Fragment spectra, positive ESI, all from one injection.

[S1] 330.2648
85.0291 -> 100 [C4H5O2+]
144.1024 -> 10 [C7H14NO2+]
169.1591 -> 7 [C11H21O+]
271.1914 -> 14 [C15H27O4+ (loss of C3H9N)]
330.2643 -> 22 [C18H36NO4+ precursor]
-> [M+H]+ of CAR 11:0, C18H35NO4 (rule-based lipid annotation). The spectrum gives chain length, not branching or attachment site. RT 5.2 min.

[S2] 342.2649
85.0292 -> 100 [C4H5O2+]
86.0324 -> 5
144.1025 -> 13 [C7H14NO2+]
157.0505 -> 18 [C7H9O4+]
181.1599 -> 8 [C12H21O+]
199.1694 -> 5 [C12H23O2+]
283.1909 -> 26 [C16H27O4+ (loss of C3H9N)]
284.1931 -> 5
342.2645 -> 34 [C19H36NO4+ precursor]
-> Level 3: CAR 12:1 | C19H35NO4 | [M+H]+. RT 5.3 min.

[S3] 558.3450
105.0703 -> 5 [C8H9+]
109.1045 -> 8
119.0863 -> 5 [C9H11+]
126.0226 -> 23 [C2H8NO3S+]
145.1014 -> 16 [C11H13+]
147.1157 -> 8
157.1056 -> 7 [C9H17S+]
159.1181 -> 17 [C12H15+]
169.1013 -> 5 [C13H13+]
171.1172 -> 8 [C13H15+]
173.1361 -> 8 [C10H21S+]
185.1325 -> 6 [C14H17+]
199.1485 -> 10 [C15H19+]
213.1651 -> 8 [C16H21+]
215.1791 -> 9 [C16H23+]
222.0787 -> 5
227.1804 -> 16 [C17H23+]
228.1801 -> 5 [C13H26NS+]
241.1964 -> 9 [C18H25+]
250.1142 -> 8
253.1973 -> 18 [C19H25+]
254.2000 -> 14
255.2125 -> 12 [C19H27+]
269.1917 -> 6 [C19H25O+]
281.2222 -> 6
351.3079 -> 6
361.2853 -> 5
377.2803 -> 6
379.3007 -> 43 [C27H39O+]
380.3042 -> 6
502.2991 -> 13
503.3103 -> 6
504.3158 -> 100 [C29H46NO4S+ (loss of 3 H2O)]
505.3197 -> 45
506.3146 -> 8 [C25H48NO7S+ (loss of C4H4)]
534.2243 -> 11
-> C29H52NO7S+; most likely C29H51NO7S as [M+H]+. No structure assigned. RT 5.3 min.
Possible structures for C29H51NO7S [M+H]+ (probability): CC(CCCC(C)C1CCC2C3C(O)CC4CC(O)CCC4(C)C3CC(O)C12C)C(=O)NCCS(=O)(=O)O: 0.44; something else: 0.56

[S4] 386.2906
85.0287 -> 39 [C4H5O2+]
93.0701 -> 12 [C7H9+]
95.0863 -> 54 [C7H11+]
97.1028 -> 7
109.1012 -> 50 [C8H13+]
119.0867 -> 6 [C9H11+]
121.1023 -> 5 [C9H13+]
123.1165 -> 16 [C9H15+]
144.1066 -> 6
145.0502 -> 18 [C6H9O4+]
165.1643 -> 27 [C12H21+]
181.1596 -> 12 [C12H21O+]
183.1750 -> 17 [C12H23O+]
327.2161 -> 5 [C18H31O5+ (loss of C3H9N)]
384.2714 -> 6
386.2923 -> 100 [C21H40NO5+ precursor]
-> The ion is C21H40NO5+. RT 5.4 min.

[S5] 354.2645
67.0564 -> 5
79.0542 -> 8 [C6H7+]
81.0704 -> 100 [C6H9+]
82.0760 -> 9
85.0288 -> 48 [C4H5O2+]
86.0313 -> 4
95.0865 -> 97 [C7H11+]
96.0899 -> 12
105.0710 -> 4 [C8H9+]
107.0875 -> 7
109.1023 -> 33 [C8H13+]
119.0879 -> 5
121.1023 -> 7 [C9H13+]
133.1021 -> 8 [C10H13+]
144.1028 -> 32 [C7H14NO2+]
145.1036 -> 6
147.1163 -> 4
151.1482 -> 93 [C11H19+]
152.1497 -> 4
159.1130 -> 4
161.1311 -> 5
193.1559 -> 6
295.1902 -> 8 [C17H27O4+ (loss of C3H9N)]
297.2066 -> 7 [C17H29O4+ (loss of C3H7N)]
354.2637 -> 51 [C20H36NO4+ precursor]
-> acylcarnitine; CAR 13:2; C20H35NO4; [M+H]+. RT 5.4 min.

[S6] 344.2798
85.0292 -> 100 [C4H5O2+]
86.0317 -> 7
144.1032 -> 11 [C7H14NO2+]
165.1658 -> 4
183.1747 -> 4 [C12H23O+]
206.0697 -> 6
285.2010 -> 26
286.1979 -> 6
342.2613 -> 9
344.2785 -> 27 [C19H38NO4+ precursor]
-> The ion is C19H38NO4+. Likely class: Fatty Acyls. RT 5.5 min.

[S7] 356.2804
81.0705 -> 6 [C6H9+]
85.0287 -> 100 [C4H5O2+]
86.0328 -> 7
107.0855 -> 4 [C8H11+]
144.1023 -> 18 [C7H14NO2+]
149.1325 -> 5 [C11H17+]
177.1655 -> 8
195.1747 -> 8 [C13H23O+]
297.2079 -> 26 [C17H29O4+ (loss of C3H9N)]
298.2114 -> 10
356.2803 -> 87 [C20H38NO4+ precursor]
-> CAR 13:1, C20H37NO4, [M+H]+; acylcarnitine by its class-specific fragments. RT 5.5 min.

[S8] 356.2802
83.0865 -> 4 [C6H11+]
85.0291 -> 100 [C4H5O2+]
86.0323 -> 5
97.1021 -> 10 [C7H13+]
144.1027 -> 16 [C7H14NO2+]
297.2067 -> 16 [C17H29O4+ (loss of C3H9N)]
356.2798 -> 43 [C20H38NO4+ precursor]
-> CAR 13:1, C20H37NO4, [M+H]+; acylcarnitine by its class-specific fragments. RT 5.6 min.

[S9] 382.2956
69.0709 -> 12 [C5H9+]
83.0867 -> 5 [C6H11+]
85.0293 -> 100 [C4H5O2+]
93.0699 -> 8 [C7H9+]
95.0868 -> 7 [C7H11+]
97.1019 -> 6 [C7H13+]
105.0720 -> 5
107.0863 -> 5 [C8H11+]
109.1016 -> 35 [C8H13+]
111.1209 -> 8
119.0853 -> 7 [C9H11+]
121.1002 -> 9
123.1172 -> 37 [C9H15+]
135.1158 -> 8
136.1199 -> 5
137.1315 -> 8
138.1357 -> 4
139.1129 -> 5 [C9H15O+]
144.1020 -> 44 [C7H14NO2+]
147.1209 -> 6
149.1333 -> 6 [C11H17+]
151.1116 -> 4 [C10H15O+]
153.1287 -> 11 [C10H17O+]
161.1349 -> 5
171.0667 -> 8 [C8H11O4+]
177.1650 -> 5 [C13H21+]
185.0789 -> 5
203.1810 -> 5 [C15H23+]
221.1957 -> 4
239.1664 -> 5
241.1473 -> 7
255.1628 -> 5
256.1646 -> 5
267.1591 -> 5 [C15H23O4+]
382.2954 -> 91 [C22H40NO4+ precursor]
-> The ion is C22H40NO4+. RT 5.7 min.

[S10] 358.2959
83.0853 -> 4 [C6H11+]
85.0293 -> 100 [C4H5O2+]
86.0323 -> 6
95.0875 -> 11
99.0444 -> 7 [C5H7O2+]
107.0868 -> 5 [C8H11+]
109.1016 -> 12 [C8H13+]
121.1011 -> 11 [C9H13+]
131.0874 -> 5
133.1022 -> 9 [C10H13+]
135.1185 -> 9
144.1021 -> 14 [C7H14NO2+]
147.1178 -> 10 [C11H15+]
161.1317 -> 5
175.1473 -> 6
187.1452 -> 4
195.1384 -> 6 [C12H19O2+]
197.1906 -> 6 [C13H25O+]
215.1796 -> 9
215.2028 -> 4
261.1841 -> 5
297.2088 -> 5
299.2199 -> 21
356.2794 -> 6
358.2954 -> 51 [C20H40NO4+ precursor]
-> The ion is C20H40NO4+. Likely class: Fatty Acyls. RT 5.7 min.

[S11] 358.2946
85.0288 -> 100 [C4H5O2+]
95.0868 -> 5 [C7H11+]
99.0441 -> 8 [C5H7O2+]
105.0700 -> 7 [C8H9+]
107.0859 -> 5 [C8H11+]
109.1034 -> 8
119.0867 -> 6 [C9H11+]
121.1012 -> 4 [C9H13+]
129.0768 -> 4
133.1008 -> 8 [C10H13+]
135.1184 -> 5
144.1029 -> 20 [C7H14NO2+]
145.0999 -> 4
147.1149 -> 9
149.1319 -> 6
159.1164 -> 5 [C12H15+]
161.1310 -> 7
201.1631 -> 8
251.1442 -> 4
299.2226 -> 10 [C17H31O4+ (loss of C3H9N)]
356.2781 -> 5
358.2962 -> 19 [C20H40NO4+ precursor]
-> CAR 13:0, C20H39NO4, [M+H]+; acylcarnitine by its class-specific fragments. RT 5.7 min.

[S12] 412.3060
67.0537 -> 6 [C5H7+]
79.0558 -> 4
81.0719 -> 9
83.0866 -> 5 [C6H11+]
85.0293 -> 32 [C4H5O2+]
93.0720 -> 6
95.0866 -> 24 [C7H11+]
107.0865 -> 23 [C8H11+]
108.0886 -> 7
109.1013 -> 18 [C8H13+]
110.1044 -> 7
121.1012 -> 34 [C9H13+]
123.1157 -> 8
125.0992 -> 6
135.1174 -> 29 [C10H15+]
144.1027 -> 13 [C7H14NO2+]
145.0488 -> 7
149.1344 -> 13
169.1028 -> 5 [C13H13+]
191.1796 -> 42 [C14H23+]
209.1927 -> 15
215.1808 -> 6 [C16H23+]
233.1888 -> 5
251.1999 -> 4
412.3058 -> 100 [C23H42NO5+ precursor]
-> [M+H]+ of CAR 16:2;O, C23H41NO5 (rule-based lipid annotation). Only the carbons, unsaturation and extra oxygens of the chain are known. RT 5.8 min.

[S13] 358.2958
85.0292 -> 100 [C4H5O2+]
86.0331 -> 4
144.1026 -> 12 [C7H14NO2+]
197.1911 -> 8 [C13H25O+]
299.2224 -> 15 [C17H31O4+ (loss of C3H9N)]
358.2953 -> 33 [C20H40NO4+ precursor]
-> [M+H]+ of CAR 13:0, C20H39NO4 (rule-based lipid annotation). RT 5.8 min.

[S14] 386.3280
85.0290 -> 100 [C4H5O2+]
123.1155 -> 8
144.1025 -> 14 [C7H14NO2+]
145.1059 -> 5
151.1492 -> 7 [C11H19+]
243.2317 -> 5 [C15H31O2+]
327.2551 -> 25 [C19H35O4+ (loss of C3H9N)]
328.2629 -> 7
386.3274 -> 68 [C22H44NO4+ precursor]
-> acylcarnitine; CAR 15:0; C22H43NO4; [M+H]+. RT 6.3 min.

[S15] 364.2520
81.0703 -> 11 [C6H9+]
83.0861 -> 6 [C6H11+]
95.0859 -> 16 [C7H11+]
97.1021 -> 5 [C7H13+]
108.0120 -> 12 [C2H6NO2S+]
109.1019 -> 19 [C8H13+]
111.1194 -> 5
123.1168 -> 6 [C9H15+]
126.0226 -> 100 [C2H8NO3S+]
128.0197 -> 7
-> C18H37NO4S, seen as [M+H]+. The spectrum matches Tau-C16:0, CCCCCCCCCCCCCCCC(=O)NCCS(=O)(=O)O (MSI level 2). Chain, branch and double-bond positions are not determined. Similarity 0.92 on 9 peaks. RT 6.7 min.

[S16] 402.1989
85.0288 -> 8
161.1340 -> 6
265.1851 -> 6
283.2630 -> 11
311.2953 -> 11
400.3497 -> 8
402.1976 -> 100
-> Unknown. RT 6.7 min.

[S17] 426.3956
71.0874 -> 8
85.1034 -> 6
93.0712 -> 8 [C7H9+]
121.1017 -> 18 [C9H13+]
138.1284 -> 55 [C9H16N+]
139.1312 -> 9
166.1229 -> 64 [C10H16NO+]
167.1282 -> 12
184.1344 -> 48 [C10H18NO2+]
240.2700 -> 22 [C16H34N+]
242.2858 -> 100 [C16H36N+]
243.2891 -> 23
324.3264 -> 4 [C21H42NO+]
380.3861 -> 28
381.3889 -> 8
408.3837 -> 19 [C26H50NO2+ (loss of H2O)]
409.3859 -> 4
-> C26H52NO3+; most likely C26H51NO3 as [M+H]+. No structure assigned. Likely class: Fatty Acyls. RT 8.8 min.
Possible structures for C26H51NO3 [M+H]+ (probability): CCCCCCCCCCCCCCCCNC(=O)CCCCCCCCC(=O)O (in silico): 0.18; something else: 0.82

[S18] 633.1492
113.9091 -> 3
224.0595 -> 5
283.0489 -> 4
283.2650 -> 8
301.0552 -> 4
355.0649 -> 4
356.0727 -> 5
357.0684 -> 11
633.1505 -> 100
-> Not annotated. RT 9.0 min.

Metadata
Source: Acinonyx jubatus
Acquired on: maXis
Sample metadata: health: healthy; treatment: Special Beef diet; material: feces
Project: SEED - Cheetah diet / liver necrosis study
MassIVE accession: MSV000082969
